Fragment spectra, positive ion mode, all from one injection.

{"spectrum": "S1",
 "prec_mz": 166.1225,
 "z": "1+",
 "msms": [[108.0804, 1, "C7H10N+ (loss of C3H6O)"], [124.0754, 1, "C7H10NO+ (loss of C3H6)"], [134.0961, 11, "C9H12N+ (loss of CH4O)"], [136.1114, 1, "C9H14N+ (loss of CH2O)"], [138.0545, 1], [138.0913, 1, "C8H12NO+ (loss of C2H4)"], [142.9666, 4], [148.0753, 1], [148.1118, 7, "C10H14N+ (loss of H2O)"], [149.0229, 1], [166.1222, 100, "C10H16NO+ precursor"]]}
Result: Composition C10H16NO+; not identified further. (p = 0.99). Retention 1.6 min.

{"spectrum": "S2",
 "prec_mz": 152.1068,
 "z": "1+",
 "msms": [[96.0437, 1, "C5H6NO+ (loss of C4H8)"], [107.0852, 3, "C8H11+ (loss of CH3NO)"], [110.0597, 2, "C6H8NO+ (loss of C3H6)"], [124.0753, 2, "C7H10NO+ (loss of C2H4)"], [134.0589, 1], [134.0957, 1, "C9H12N+ (loss of H2O)"], [152.1065, 100, "C9H14NO+ precursor"]]}
Result: Composition C9H14NO+; not identified further. (p = 1.00). Retention 1.6 min.

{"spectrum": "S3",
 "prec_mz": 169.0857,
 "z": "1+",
 "msms": [[50.0247, 1], [51.0229, 2, "C4H3+"], [71.9797, 1], [72.9984, 2], [81.0334, 1, "C5H5O+ (loss of C4H8O2)"], [81.0696, 3, "C6H9+ (loss of C3H4O3)"], [87.0602, 1], [91.0541, 1, "C7H7+ (loss of C2H6O3)"], [95.0488, 4, "C6H7O+ (loss of C3H6O2)"], [95.0853, 5, "C7H11+ (loss of C2H2O3)"], [98.9081, 2], [99.0434, 4, "C5H7O2+ (loss of C4H6O)"], [99.0800, 2, "C6H11O+ (loss of C3H2O2)"], [109.0280, 6, "C6H5O2+ (loss of C3H8O)"], [109.0646, 16, "C7H9O+ (loss of C2H4O2)"], [111.0437, 6, "C6H7O2+ (loss of C3H6O)"], [113.0237, 1, "C5H5O3+ (loss of C4H8)"], [123.0437, 6, "C7H7O2+ (loss of C2H6O)"], [123.0801, 22, "C8H11O+ (loss of CH2O2)"], [125.0590, 4, "C7H9O2+ (loss of C2H4O)"], [127.0388, 6, "C6H7O3+ (loss of C3H6)"], [127.0753, 11, "C7H11O2+ (loss of C2H2O)"], [137.0226, 4], [137.0340, 2], [138.8611, 1], [141.0542, 12, "C7H9O3+ (loss of C2H4)"], [141.0688, 2], [141.0906, 8, "C8H13O2+ (loss of CO)"], [141.1017, 2], [151.0384, 6], [151.0751, 20, "C9H11O2+ (loss of H2O)"], [151.1223, 3], [152.0232, 2], [154.0260, 2], [166.8455, 1], [169.0860, 100, "C9H13O3+ precursor"]]}
Result: C9H13O3+; most likely C9H12O3 as [M+H]+. No structure assigned. (p = 0.81). Retention 1.6 min.
Chance of each structure for C9H12O3 [M+H]+: 3-methyl-2-(3-oxobutyl)-2H-furan-5-one, CC(=O)CCC1OC(=O)C=C1C, p=13%; 3,5-dimethyl-5-(2-oxopropyl)furan-2-one, CC(=O)CC1(C)C=C(C)C(=O)O1, p=4%; 8-oxaspiro[4.5]decane-7,9-dione, O=C1CC2(CCCC2)CC(=O)O1, p=3%; something else, p=80%

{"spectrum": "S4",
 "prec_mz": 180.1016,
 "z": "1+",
 "msms": [[120.0804, 15, "C8H10N+ (loss of C2H4O2)"], [122.0963, 1], [138.0911, 2, "C8H12NO+ (loss of C2H2O)"], [148.0386, 1], [148.0752, 1, "C9H10NO+ (loss of CH4O)"], [148.1116, 1], [152.0703, 1, "C8H10NO2+ (loss of C2H4)"], [162.0908, 1, "C10H12NO+ (loss of H2O)"], [162.1272, 1], [174.9846, 2], [180.1015, 100, "C10H14NO2+ precursor"]]}
Result: Composition C10H14NO2+; not identified further. (p = 1.00). Retention 1.7 min.

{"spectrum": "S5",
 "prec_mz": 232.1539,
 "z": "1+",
 "msms": [[60.0806, 4, "C3H10N+"], [85.0279, 59, "C4H5O2+"], [88.0749, 2], [144.1015, 4, "C7H14NO2+ (loss of C4H8O2)"], [173.0803, 34, "C8H13O4+ (loss of C3H9N)"], [186.0907, 2], [214.0844, 3], [218.0569, 1], [232.1526, 100, "C11H22NO4+ precursor"]]}
Result: Level 3: CAR 4:0 | C11H21NO4 | [M+H]+. Retention 1.8 min.

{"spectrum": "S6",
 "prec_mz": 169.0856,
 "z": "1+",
 "msms": [[81.0695, 3, "C6H9+ (loss of C3H4O3)"], [85.0280, 4, "C4H5O2+ (loss of C5H8O)"], [85.0755, 2], [86.9182, 1], [95.0488, 4, "C6H7O+ (loss of C3H6O2)"], [95.0851, 5, "C7H11+ (loss of C2H2O3)"], [96.9969, 1], [97.0288, 1, "C5H5O2+ (loss of C4H8O)"], [97.0642, 2, "C6H9O+ (loss of C3H4O2)"], [99.0439, 5, "C5H7O2+ (loss of C4H6O)"], [105.0697, 3, "C8H9+ (loss of CH2O2 + H2O)"], [107.0856, 1, "C8H11+ (loss of CH2O3)"], [108.9569, 1], [109.0282, 4, "C6H5O2+ (loss of C3H8O)"], [109.0644, 15, "C7H9O+ (loss of C2H4O2)"], [111.0436, 5, "C6H7O2+ (loss of C3H6O)"], [120.0429, 3], [120.9800, 1], [123.0435, 4, "C7H7O2+ (loss of C2H6O)"], [123.0800, 21, "C8H11O+ (loss of CH2O2)"], [123.1168, 1], [125.0590, 3, "C7H9O2+ (loss of C2H4O)"], [127.0387, 3, "C6H7O3+ (loss of C3H6)"], [127.0749, 9, "C7H11O2+ (loss of C2H2O)"], [128.9749, 1], [133.0642, 2, "C9H9O+ (loss of 2 H2O)"], [137.0230, 3], [141.0545, 10, "C7H9O3+ (loss of C2H4)"], [141.0904, 7, "C8H13O2+ (loss of CO)"], [151.0388, 6], [151.0751, 21, "C9H11O2+ (loss of H2O)"], [151.1231, 2], [153.1195, 2], [169.0852, 100, "C9H13O3+ precursor"]]}
Result: C9H13O3+; most likely C9H12O3 as [M+H]+. No structure assigned. (p = 0.89). Retention 1.8 min.

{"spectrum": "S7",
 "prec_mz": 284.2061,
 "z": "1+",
 "msms": [[89.0592, 42, "C4H9O2+"], [133.0854, 64, "C6H13O3+"], [151.0957, 10, "C6H15O4+"], [177.1117, 11], [195.1218, 7, "C8H19O5+ (loss of C4H11NO)"], [239.1481, 100, "C10H23O6+ (loss of C2H7N)"], [242.9952, 8], [252.0862, 3], [256.0039, 3], [261.0050, 8], [266.1030, 3], [266.1396, 5], [266.1756, 3]]}
Result: C12H30NO6+; most likely C12H26O6 as [M+NH4]+. No structure assigned. Likely class: Organooxygen compounds. (p = 0.90). Retention 2.0 min.
Chance of each structure for C12H26O6 [M+NH4]+: 3,6,9,12,15-Pentaoxaheptadecan-1-ol, CCOCCOCCOCCOCCOCCO, p=51%; something else, p=49%

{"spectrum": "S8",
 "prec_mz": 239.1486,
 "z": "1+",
 "msms": [[89.0593, 100, "C4H9O2+"], [107.0698, 11, "C4H11O3+"], [133.0856, 66, "C6H13O3+"], [151.0961, 8, "C6H15O4+ (loss of C4H8O2)"], [177.0884, 7], [177.1115, 7, "C8H17O4+ (loss of C2H6O2)"], [195.1227, 5, "C8H19O5+ (loss of C2H4O)"], [221.0778, 11], [239.1478, 15, "C10H23O6+ precursor"]]}
Result: Composition C10H23O6+; not identified further. Likely class: Organooxygen compounds. Possibly formed in the source. (p = 1.00). Retention 2.1 min.

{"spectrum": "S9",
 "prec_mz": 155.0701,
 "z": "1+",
 "msms": [[72.9375, 2], [81.0695, 8, "C6H9+ (loss of C2H2O3)"], [85.0644, 13, "C5H9O+ (loss of C3H2O2)"], [87.8742, 1], [90.9476, 2], [91.0537, 4, "C7H7+ (loss of CH2O2 + H2O)"], [92.0600, 3], [93.0698, 2, "C7H9+ (loss of CH2O3)"], [95.0487, 9, "C6H7O+ (loss of C2H4O2)"], [95.0855, 2], [97.0280, 1], [97.0645, 2, "C6H9O+ (loss of C2H2O2)"], [99.0442, 2, "C5H7O2+ (loss of C3H4O)"], [108.9581, 3], [109.0644, 37, "C7H9O+ (loss of CH2O2)"], [109.1011, 2], [111.0439, 3, "C6H7O2+ (loss of C2H4O)"], [111.0802, 2, "C7H11O+ (loss of CO2)"], [113.0591, 4, "C6H9O2+ (loss of C2H2O)"], [113.9632, 17], [121.0979, 8], [123.0441, 1], [127.0385, 3, "C6H7O3+ (loss of C2H4)"], [127.0750, 17, "C7H11O2+ (loss of CO)"], [131.9738, 28], [132.0526, 1], [137.0592, 12, "C8H9O2+ (loss of H2O)"], [137.0959, 3], [140.9510, 1], [149.9611, 3], [155.0703, 100, "C8H11O3+ precursor"]]}
Result: Composition C8H11O3+; not identified further. (p = 0.99). Retention 2.1 min.

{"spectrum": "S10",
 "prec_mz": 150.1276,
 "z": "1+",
 "msms": [[91.0538, 29, "C7H7+ (loss of C3H9N)"], [105.0695, 4, "C8H9+ (loss of C2H7N)"], [116.9658, 2], [119.0852, 46, "C9H11+ (loss of CH5N)"], [139.9819, 2], [150.1273, 100, "C10H16N+ precursor"]]}
Result: Composition C10H16N+; not identified further. Likely class: Benzene and substituted derivatives. (p = 1.00). Retention 2.2 min.

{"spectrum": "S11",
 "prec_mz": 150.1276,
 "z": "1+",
 "msms": [[91.0538, 49, "C7H7+ (loss of C3H9N)"], [119.0852, 72, "C9H11+ (loss of CH5N)"], [150.1274, 100, "C10H16N+ precursor"]]}
Result: Composition C10H16N+; not identified further. Likely class: Benzene and substituted derivatives. (p = 1.00). Retention 2.4 min.

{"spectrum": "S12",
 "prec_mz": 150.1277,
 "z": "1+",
 "msms": [[91.0539, 45, "C7H7+ (loss of C3H9N)"], [119.0853, 65, "C9H11+ (loss of CH5N)"], [150.1275, 100, "C10H16N+ precursor"]]}
Result: Composition C10H16N+; not identified further. Likely class: Benzene and substituted derivatives. (p = 1.00). Retention 2.4 min.

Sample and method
Source given for the study: environmental samples
Instrument: LTQ Orbitrap Elite
Material: sea spray aerosol on filter
Dataset: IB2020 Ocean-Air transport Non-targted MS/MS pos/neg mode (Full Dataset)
